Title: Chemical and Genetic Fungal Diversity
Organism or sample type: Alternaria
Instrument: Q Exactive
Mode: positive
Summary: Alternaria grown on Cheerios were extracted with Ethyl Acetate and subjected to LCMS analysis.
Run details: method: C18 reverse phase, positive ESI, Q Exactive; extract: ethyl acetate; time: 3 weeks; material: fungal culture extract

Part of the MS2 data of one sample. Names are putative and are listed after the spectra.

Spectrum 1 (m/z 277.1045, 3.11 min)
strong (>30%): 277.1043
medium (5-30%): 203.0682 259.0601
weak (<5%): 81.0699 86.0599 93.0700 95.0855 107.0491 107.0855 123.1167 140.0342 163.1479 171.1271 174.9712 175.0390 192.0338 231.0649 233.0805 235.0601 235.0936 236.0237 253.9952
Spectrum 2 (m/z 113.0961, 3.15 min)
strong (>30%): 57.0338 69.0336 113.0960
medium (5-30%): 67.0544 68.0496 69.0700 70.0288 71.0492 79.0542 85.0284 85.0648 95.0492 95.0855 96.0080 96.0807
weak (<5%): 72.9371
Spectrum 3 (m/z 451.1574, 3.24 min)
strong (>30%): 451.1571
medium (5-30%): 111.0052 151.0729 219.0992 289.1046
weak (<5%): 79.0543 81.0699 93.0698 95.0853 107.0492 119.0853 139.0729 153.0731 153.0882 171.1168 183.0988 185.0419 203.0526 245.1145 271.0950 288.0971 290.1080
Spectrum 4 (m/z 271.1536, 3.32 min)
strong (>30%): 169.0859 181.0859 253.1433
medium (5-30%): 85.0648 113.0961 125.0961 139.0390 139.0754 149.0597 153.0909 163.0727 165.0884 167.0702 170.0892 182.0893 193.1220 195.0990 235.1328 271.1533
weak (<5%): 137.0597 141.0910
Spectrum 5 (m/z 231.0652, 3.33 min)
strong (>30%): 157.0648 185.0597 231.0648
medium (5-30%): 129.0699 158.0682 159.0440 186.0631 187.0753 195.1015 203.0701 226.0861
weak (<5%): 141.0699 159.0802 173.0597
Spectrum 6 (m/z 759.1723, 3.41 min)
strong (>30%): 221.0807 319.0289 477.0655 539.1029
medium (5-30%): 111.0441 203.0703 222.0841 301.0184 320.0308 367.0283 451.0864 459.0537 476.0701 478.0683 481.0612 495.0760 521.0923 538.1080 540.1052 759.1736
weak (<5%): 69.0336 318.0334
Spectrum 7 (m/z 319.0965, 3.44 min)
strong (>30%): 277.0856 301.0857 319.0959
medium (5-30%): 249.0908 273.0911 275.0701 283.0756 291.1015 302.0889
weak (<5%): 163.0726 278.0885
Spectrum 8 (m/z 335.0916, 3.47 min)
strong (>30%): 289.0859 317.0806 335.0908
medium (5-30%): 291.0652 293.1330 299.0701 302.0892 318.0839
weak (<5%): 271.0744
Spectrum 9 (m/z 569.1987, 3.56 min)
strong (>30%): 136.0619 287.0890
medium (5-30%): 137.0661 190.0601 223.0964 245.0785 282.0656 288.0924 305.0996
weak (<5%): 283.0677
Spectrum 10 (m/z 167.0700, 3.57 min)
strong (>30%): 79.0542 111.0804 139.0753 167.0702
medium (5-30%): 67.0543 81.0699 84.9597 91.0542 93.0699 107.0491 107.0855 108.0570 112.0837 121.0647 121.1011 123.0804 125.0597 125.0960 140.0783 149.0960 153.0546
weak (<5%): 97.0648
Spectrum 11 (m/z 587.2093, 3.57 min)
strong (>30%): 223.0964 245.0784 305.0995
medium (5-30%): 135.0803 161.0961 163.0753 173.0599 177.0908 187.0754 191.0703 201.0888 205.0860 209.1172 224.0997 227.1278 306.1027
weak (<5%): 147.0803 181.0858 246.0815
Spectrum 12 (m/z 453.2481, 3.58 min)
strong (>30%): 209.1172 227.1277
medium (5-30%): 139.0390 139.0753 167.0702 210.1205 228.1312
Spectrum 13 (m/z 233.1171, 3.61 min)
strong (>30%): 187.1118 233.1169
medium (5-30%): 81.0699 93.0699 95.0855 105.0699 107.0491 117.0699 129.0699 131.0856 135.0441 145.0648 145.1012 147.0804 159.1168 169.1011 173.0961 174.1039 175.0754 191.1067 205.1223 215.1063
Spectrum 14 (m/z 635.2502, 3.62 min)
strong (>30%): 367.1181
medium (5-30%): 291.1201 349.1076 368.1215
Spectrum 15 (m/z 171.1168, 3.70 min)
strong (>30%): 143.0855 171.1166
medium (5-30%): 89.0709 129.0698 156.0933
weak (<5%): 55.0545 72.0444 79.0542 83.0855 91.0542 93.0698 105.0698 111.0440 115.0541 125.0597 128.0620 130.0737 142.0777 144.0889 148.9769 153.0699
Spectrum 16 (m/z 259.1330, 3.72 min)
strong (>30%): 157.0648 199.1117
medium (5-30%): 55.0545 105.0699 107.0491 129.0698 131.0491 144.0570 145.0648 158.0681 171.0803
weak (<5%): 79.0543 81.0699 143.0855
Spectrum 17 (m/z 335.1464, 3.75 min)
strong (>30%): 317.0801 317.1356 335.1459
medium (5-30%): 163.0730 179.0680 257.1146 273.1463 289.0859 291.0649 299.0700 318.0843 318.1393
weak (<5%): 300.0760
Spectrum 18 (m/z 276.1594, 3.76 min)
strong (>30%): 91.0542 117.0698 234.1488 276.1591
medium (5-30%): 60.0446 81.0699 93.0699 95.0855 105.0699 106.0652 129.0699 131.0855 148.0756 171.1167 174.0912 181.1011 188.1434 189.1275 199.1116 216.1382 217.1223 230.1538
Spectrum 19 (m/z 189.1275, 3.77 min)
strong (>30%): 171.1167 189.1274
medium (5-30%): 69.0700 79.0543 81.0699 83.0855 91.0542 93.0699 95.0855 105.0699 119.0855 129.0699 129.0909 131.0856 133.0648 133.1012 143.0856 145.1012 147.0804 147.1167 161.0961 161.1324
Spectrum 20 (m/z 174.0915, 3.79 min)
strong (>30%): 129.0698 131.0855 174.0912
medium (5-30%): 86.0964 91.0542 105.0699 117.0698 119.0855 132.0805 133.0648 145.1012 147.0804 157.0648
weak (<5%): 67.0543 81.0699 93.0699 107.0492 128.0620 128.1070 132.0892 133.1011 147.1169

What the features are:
1 (277.1045): C13H18NaO5+; most likely C13H18O5 as [M+Na]+. No structure assigned.
Annotated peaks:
  m/z 81.0699 C6H9+ (C7H9NaO5 lost)
  m/z 93.0700 C7H9+ (C6H9NaO5 lost)
  m/z 95.0855 C7H11+ (C6H7NaO5 lost)
  m/z 107.0491 C7H7O+ (C6H11NaO4 lost)
  m/z 107.0855 C8H11+ (C5H7NaO5 lost)
  m/z 123.1167 C9H15+ (C4H3NaO5 lost)
  m/z 175.0390 C10H7O3+ (C3H11NaO2 lost)
  m/z 203.0682 C10H12NaO3+ (C3H6O2 lost)
  m/z 235.0936 C11H16NaO4+ (C2H2O lost)
  m/z 277.1043 C13H18NaO5+ (precursor)
2 (113.0961): The ion is C7H13O+. Confidence 0.99.
Annotated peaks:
  m/z 57.0338 C3H5O+ (C4H8 lost)
  m/z 67.0544 C5H7+ (C2H6O lost)
  m/z 69.0336 C4H5O+ (C3H8 lost)
  m/z 69.0700 C5H9+ (C2H4O lost)
  m/z 71.0492 C4H7O+ (C3H6 lost)
  m/z 79.0542 C6H7+ (CH6O lost)
  m/z 85.0648 C5H9O+ (C2H4 lost)
  m/z 95.0855 C7H11+ (H2O lost)
  m/z 113.0960 C7H13O+ (precursor)
3 (451.1574): C20H28NaO10+; most likely C20H28O10 as [M+Na]+. No structure assigned.
Annotated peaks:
  m/z 79.0543 C6H7+
  m/z 81.0699 C6H9+
  m/z 93.0698 C7H9+
  m/z 95.0853 C7H11+
  m/z 107.0492 C7H7O+
  m/z 111.0052 C3H4NaO3+
  m/z 119.0853 C9H11+
  m/z 139.0729 C6H12NaO2+
  m/z 151.0729 C7H12NaO2+
  m/z 153.0882 C7H14NaO2+
  m/z 171.1168 C13H15+
  m/z 183.0988 C8H16NaO3+
  m/z 185.0419 C6H10NaO5+
  m/z 203.0526 C6H12NaO6+
  m/z 219.0992 C11H16NaO3+
  m/z 245.1145 C13H18NaO3+
  m/z 271.0950 C14H16NaO4+ (C6H12O6 lost)
  m/z 288.0971 C14H17NaO5+•
  m/z 289.1046 C14H18NaO5+ (C6H10O5 lost)
  m/z 451.1571 C20H28NaO10+ (precursor)
4 (271.1536): The ion is C14H23O5+.
Annotated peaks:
  m/z 85.0648 C5H9O+ (C9H14O4 lost)
  m/z 113.0961 C7H13O+ (C7H10O4 lost)
  m/z 125.0961 C8H13O+ (C6H10O4 lost)
  m/z 137.0597 C8H9O2+ (C6H14O3 lost)
  m/z 139.0390 C7H7O3+ (C7H16O2 lost)
  m/z 139.0754 C8H11O2+ (C6H12O3 lost)
  m/z 141.0910 C8H13O2+ (C6H10O3 lost)
  m/z 149.0597 C9H9O2+ (C5H14O3 lost)
  m/z 153.0909 C9H13O2+ (C5H10O3 lost)
  m/z 167.0702 C9H11O3+ (C5H12O2 lost)
  m/z 169.0859 C9H13O3+ (C5H10O2 lost)
  m/z 181.0859 C10H13O3+ (C4H10O2 lost)
  m/z 193.1220 C12H17O2+ (C2H6O3 lost)
  m/z 235.1328 C14H19O3+ (2 H2O lost)
  m/z 253.1433 C14H21O4+ (H2O lost)
  m/z 271.1533 C14H23O5+ (precursor)
5 (231.0652): The ion is C13H11O4+.
Annotated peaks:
  m/z 129.0699 C10H9+ (C3H2O4 lost)
  m/z 141.0699 C11H9+ (C2H2O4 lost)
  m/z 157.0648 C11H9O+ (C2H2O3 lost)
  m/z 159.0440 C10H7O2+ (C3H4O2 lost)
  m/z 159.0802 C11H11O+ (C2O3 lost)
  m/z 173.0597 C11H9O2+ (C2H2O2 lost)
  m/z 185.0597 C12H9O2+ (CH2O2 lost)
  m/z 187.0753 C12H11O2+ (CO2 lost)
  m/z 203.0701 C12H11O3+ (CO lost)
  m/z 231.0648 C13H11O4+ (precursor)
6 (759.1723): Best formula C22H38N4O23S as [M+H]+; not identified further.
Annotated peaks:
  m/z 69.0336 C4H5O+
  m/z 111.0441 C6H7O2+
  m/z 203.0703 C12H11O3+
  m/z 221.0807 C12H13O4+
  m/z 459.0537 C13H19N2O14S+
  m/z 476.0701 C14H22NO15S+
  m/z 477.0655 C13H21N2O15S+
  m/z 481.0612 C12H21N2O16S+
  m/z 495.0760 C13H23N2O16S+
  m/z 521.0923 C15H25N2O16S+
  m/z 539.1029 C15H27N2O17S+
  m/z 759.1736 C22H39N4O23S+ (precursor)
7 (319.0965): C20H15O4+; most likely C20H14O4 as [M+H]+. No structure assigned. Confidence 0.80.
Annotated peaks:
  m/z 249.0908 C17H13O2+ (C3H2O2 lost)
  m/z 273.0911 C19H13O2+ (CH2O2 lost)
  m/z 275.0701 C18H11O3+ (C2H4O lost)
  m/z 277.0856 C18H13O3+ (C2H2O lost)
  m/z 283.0756 C20H11O2+ (2 H2O lost)
  m/z 291.1015 C19H15O3+ (CO lost)
  m/z 301.0857 C20H13O3+ (H2O lost)
  m/z 319.0959 C20H15O4+ (precursor)
8 (335.0916): The ion is C20H15O5+. Confidence 1.00.
Annotated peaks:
  m/z 289.0859 C19H13O3+ (CH2O2 lost)
  m/z 291.0652 C18H11O4+ (C2H4O lost)
  m/z 299.0701 C20H11O3+ (2 H2O lost)
  m/z 317.0806 C20H13O4+ (H2O lost)
  m/z 335.0908 C20H15O5+ (precursor)
9 (569.1987): The ion is C28H34NaO11+. This ion alone may not settle the call. Confidence 0.95.
Annotated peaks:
  m/z 223.0964 C12H15O4+
  m/z 245.0785 C12H14NaO4+
  m/z 287.0890 C14H16NaO5+
  m/z 305.0996 C14H18NaO6+
10 (167.0700): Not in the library, but it fragments like 4-Methylcatechol (Cc1ccc(O)c(O)c1) offset by +42.0106 = +C2H2O. Ion C9H11O3+, neutral C9H10O3. The link is tentative.
Annotated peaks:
  m/z 67.0543 C5H7+ (C4H4O3 lost)
  m/z 79.0542 C6H7+ (C3H4O3 lost)
  m/z 81.0699 C6H9+ (C3H2O3 lost)
  m/z 97.0648 C6H9O+ (C3H2O2 lost)
  m/z 107.0491 C7H7O+ (C2H4O2 lost)
  m/z 111.0804 C7H11O+ (C2O2 lost)
  m/z 121.0647 C8H9O+ (CH2O2 lost)
  m/z 123.0804 C8H11O+ (CO2 lost)
  m/z 125.0597 C7H9O2+ (C2H2O lost)
  m/z 139.0753 C8H11O2+ (CO lost)
  m/z 167.0702 C9H11O3+ (precursor)
11 (587.2093): The ion is C28H36NaO12+. Confidence 0.99.
Annotated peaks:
  m/z 135.0803 C9H11O+
  m/z 147.0803 C10H11O+
  m/z 161.0961 C11H13O+
  m/z 163.0753 C10H11O2+
  m/z 173.0599 C11H9O2+
  m/z 177.0908 C11H13O2+
  m/z 181.0858 C10H13O3+
  m/z 187.0754 C12H11O2+
  m/z 191.0703 C11H11O3+
  m/z 201.0888 C11H14NaO2+
  m/z 205.0860 C12H13O3+
  m/z 209.1172 C12H17O3+
  m/z 223.0964 C12H15O4+
  m/z 227.1278 C12H19O4+
  m/z 245.0784 C12H14NaO4+
  m/z 305.0995 C14H18NaO6+
12 (453.2481): The ion is C24H37O8+.
Annotated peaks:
  m/z 139.0390 C7H7O3+
  m/z 139.0753 C8H11O2+
  m/z 167.0702 C9H11O3+
  m/z 209.1172 C12H17O3+
  m/z 227.1277 C12H19O4+
13 (233.1171): Level 3: related to the [M+H-H2O]+ ion of parthenolide, C=C1C(=O)OC2C1CCC(C)=CCCC1(C)OC21, with +O -CH2 (+1.9793 Da). Ion formula C14H17O3+. The scaffold is a hypothesis.
Annotated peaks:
  m/z 81.0699 C6H9+ (C8H8O3 lost)
  m/z 93.0699 C7H9+ (C7H8O3 lost)
  m/z 95.0855 C7H11+ (C7H6O3 lost)
  m/z 105.0699 C8H9+ (C6H8O3 lost)
  m/z 107.0491 C7H7O+ (C7H10O2 lost)
  m/z 117.0699 C9H9+ (C5H8O3 lost)
  m/z 129.0699 C10H9+ (C4H8O3 lost)
  m/z 131.0856 C10H11+ (C4H6O3 lost)
  m/z 135.0441 C8H7O2+ (C6H10O lost)
  m/z 145.0648 C10H9O+ (C4H8O2 lost)
  m/z 145.1012 C11H13+ (C3H4O3 lost)
  m/z 147.0804 C10H11O+ (C4H6O2 lost)
  m/z 159.1168 C12H15+ (C2H2O3 lost)
  m/z 169.1011 C13H13+ (CH2O2 + H2O lost)
  m/z 173.0961 C12H13O+ (C2H4O2 lost)
  m/z 175.0754 C11H11O2+ (C3H6O lost)
  m/z 187.1118 C13H15O+ (CH2O2 lost)
  m/z 191.1067 C12H15O2+ (C2H2O lost)
  m/z 205.1223 C13H17O2+ (CO lost)
  m/z 215.1063 C14H15O2+ (H2O lost)
  m/z 233.1169 C14H17O3+ (precursor)
14 (635.2502): Not annotated.
15 (171.1168): The ion is C13H15+.
Annotated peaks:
  m/z 55.0545 C4H7+ (C9H8 lost)
  m/z 79.0542 C6H7+ (C7H8 lost)
  m/z 83.0855 C6H11+ (C7H4 lost)
  m/z 91.0542 C7H7+ (C6H8 lost)
  m/z 93.0698 C7H9+ (C6H6 lost)
  m/z 105.0698 C8H9+ (C5H6 lost)
  m/z 115.0541 C9H7+ (C4H8 lost)
  m/z 128.0620 C10H8+•
  m/z 129.0698 C10H9+ (C3H6 lost)
  m/z 143.0855 C11H11+ (C2H4 lost)
  m/z 156.0933 C12H12+•
  m/z 171.1166 C13H15+ (precursor)
16 (259.1330): The ion is C16H19O3+. Confidence 0.99.
Annotated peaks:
  m/z 55.0545 C4H7+
  m/z 79.0543 C6H7+ (C10H12O3 lost)
  m/z 81.0699 C6H9+ (C10H10O3 lost)
  m/z 105.0699 C8H9+ (C8H10O3 lost)
  m/z 107.0491 C7H7O+ (C9H12O2 lost)
  m/z 129.0698 C10H9+ (C6H10O3 lost)
  m/z 131.0491 C9H7O+ (C7H12O2 lost)
  m/z 143.0855 C11H11+ (C5H8O3 lost)
  m/z 145.0648 C10H9O+ (C6H10O2 lost)
  m/z 157.0648 C11H9O+ (C5H10O2 lost)
  m/z 171.0803 C12H11O+ (C4H8O2 lost)
  m/z 199.1117 C14H15O+ (C2H4O2 lost)
17 (335.1464): C16H24NaO6+; most likely C16H24O6 as [M+Na]+. No structure assigned. Confidence 0.96.
Annotated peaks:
  m/z 163.0730 C8H12NaO2+ (C8H12O4 lost)
  m/z 179.0680 C8H12NaO3+ (C8H12O3 lost)
  m/z 257.1146 C14H18NaO3+ (C2H6O3 lost)
  m/z 273.1463 C15H22NaO3+ (CH2O3 lost)
  m/z 317.1356 C16H22NaO5+ (H2O lost)
  m/z 335.1459 C16H24NaO6+ (precursor)
18 (276.1594): The ion is C16H22NO3+.
Annotated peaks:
  m/z 60.0446 C2H6NO+
  m/z 81.0699 C6H9+ (C10H13NO3 lost)
  m/z 91.0542 C7H7+ (C9H15NO3 lost)
  m/z 93.0699 C7H9+ (C9H13NO3 lost)
  m/z 95.0855 C7H11+ (C9H11NO3 lost)
  m/z 105.0699 C8H9+ (C8H13NO3 lost)
  m/z 106.0652 C7H8N+ (C9H14O3 lost)
  m/z 117.0698 C9H9+ (C7H13NO3 lost)
  m/z 129.0699 C10H9+ (C6H13NO3 lost)
  m/z 131.0855 C10H11+ (C6H11NO3 lost)
  m/z 148.0756 C9H10NO+ (C7H12O2 lost)
  m/z 171.1167 C13H15+ (C3H7NO3 lost)
  m/z 174.0912 C11H12NO+ (C5H10O2 lost)
  m/z 181.1011 C14H13+ (C2H9NO3 lost)
  m/z 188.1434 C13H18N+ (C3H4O3 lost)
  m/z 189.1275 C13H17O+ (C3H5NO2 lost)
  m/z 199.1116 C14H15O+ (C2H7NO2 lost)
  m/z 216.1382 C14H18NO+ (C2H4O2 lost)
  m/z 217.1223 C14H17O2+ (C2H5NO lost)
  m/z 230.1538 C15H20NO+ (CH2O2 lost)
  m/z 234.1488 C14H20NO2+ (C2H2O lost)
  m/z 276.1591 C16H22NO3+ (precursor)
19 (189.1275): The ion is C13H17O+. May be an in-source fragment of 18.
Annotated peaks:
  m/z 69.0700 C5H9+ (C8H8O lost)
  m/z 79.0543 C6H7+ (C7H10O lost)
  m/z 81.0699 C6H9+ (C7H8O lost)
  m/z 83.0855 C6H11+ (C7H6O lost)
  m/z 91.0542 C7H7+ (C6H10O lost)
  m/z 93.0699 C7H9+ (C6H8O lost)
  m/z 95.0855 C7H11+ (C6H6O lost)
  m/z 105.0699 C8H9+ (C5H8O lost)
  m/z 119.0855 C9H11+ (C4H6O lost)
  m/z 129.0699 C10H9+ (C3H8O lost)
  m/z 131.0856 C10H11+ (C3H6O lost)
  m/z 133.0648 C9H9O+ (C4H8 lost)
  m/z 143.0856 C11H11+ (C2H6O lost)
  m/z 145.1012 C11H13+ (C2H4O lost)
  m/z 147.0804 C10H11O+ (C3H6 lost)
  m/z 161.0961 C11H13O+ (C2H4 lost)
  m/z 161.1324 C12H17+ (CO lost)
  m/z 171.1167 C13H15+ (H2O lost)
  m/z 189.1274 C13H17O+ (precursor)
20 (174.0915): The ion is C11H12NO+.
Annotated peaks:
  m/z 67.0543 C5H7+ (C6H5NO lost)
  m/z 81.0699 C6H9+ (C5H3NO lost)
  m/z 91.0542 C7H7+ (C4H5NO lost)
  m/z 93.0699 C7H9+ (C4H3NO lost)
  m/z 105.0699 C8H9+ (C3H3NO lost)
  m/z 107.0492 C7H7O+ (C4H5N lost)
  m/z 117.0698 C9H9+ (C2H3NO lost)
  m/z 119.0855 C9H11+ (C2HNO lost)
  m/z 129.0698 C10H9+ (CH3NO lost)
  m/z 131.0855 C10H11+ (HNCO lost)
  m/z 132.0805 C9H10N+ (C2H2O lost)
  m/z 133.0648 C9H9O+ (C2H3N lost)
  m/z 147.0804 C10H11O+ (HCN lost)
  m/z 157.0648 C11H9O+ (NH3 lost)
  m/z 174.0912 C11H12NO+ (precursor)
